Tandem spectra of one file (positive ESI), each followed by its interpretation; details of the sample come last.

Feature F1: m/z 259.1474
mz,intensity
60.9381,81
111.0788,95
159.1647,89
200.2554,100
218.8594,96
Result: No confident match or formula. Retention 62 s. CE 57.

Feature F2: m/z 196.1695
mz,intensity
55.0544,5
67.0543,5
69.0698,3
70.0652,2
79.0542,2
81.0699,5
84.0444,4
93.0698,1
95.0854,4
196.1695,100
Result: Likely formula C12H21NO ([M+H]+, ion C12H22NO+). Retention 61 s. CE 57.
Peak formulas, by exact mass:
- 196.1695 precursor
- 95.0854 C7H11+ loss of C5H11NO
- 93.0698 C7H9+ loss of C5H13NO
- 84.0444 C4H6NO+ loss of C8H16
- 81.0699 C6H9+ loss of C6H13NO
- 79.0542 C6H7+ loss of C6H15NO
- 70.0652 C4H8N+ loss of C8H14O
- 69.0698 C5H9+ loss of C7H13NO
- 67.0543 C5H7+ loss of C7H15NO
- 55.0544 C4H7+ loss of C8H15NO
Structure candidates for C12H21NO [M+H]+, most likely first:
- 16% 5-[(E)-oct-1-enyl]pyrrolidin-2-one, CCCCCCC=CC1CCC(=O)N1
- 84% other

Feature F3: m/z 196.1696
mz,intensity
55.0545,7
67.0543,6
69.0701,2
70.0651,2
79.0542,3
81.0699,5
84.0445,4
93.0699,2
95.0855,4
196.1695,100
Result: Likely formula C12H21NO ([M+H]+, ion C12H22NO+). Retention 66 s. CE 57.
Peak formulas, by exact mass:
- 196.1695 precursor
- 95.0855 C7H11+ loss of C5H11NO
- 93.0699 C7H9+ loss of C5H13NO
- 84.0445 C4H6NO+ loss of C8H16
- 81.0699 C6H9+ loss of C6H13NO
- 79.0542 C6H7+ loss of C6H15NO
- 70.0651 C4H8N+ loss of C8H14O
- 69.0701 C5H9+ loss of C7H13NO
- 67.0543 C5H7+ loss of C7H15NO
- 55.0545 C4H7+ loss of C8H15NO
Structure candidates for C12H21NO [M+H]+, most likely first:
- 16% 5-[(E)-oct-1-enyl]pyrrolidin-2-one, CCCCCCC=CC1CCC(=O)N1
- 84% other

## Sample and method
Organism or sample type: Homo sapiens; Rickettsia parkeri
Mass spectrometer: Thermo Q Exactive HF hybrid Orbitrap
Study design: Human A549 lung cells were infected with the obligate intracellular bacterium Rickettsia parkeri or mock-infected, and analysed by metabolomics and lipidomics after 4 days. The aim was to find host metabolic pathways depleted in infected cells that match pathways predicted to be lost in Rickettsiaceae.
Material: A549 cells
Strain: A549
Time: 4 days
Treatment: Rickettsia parkeri infection
This injection: genotype: Rickettsia parkeri & human
Project: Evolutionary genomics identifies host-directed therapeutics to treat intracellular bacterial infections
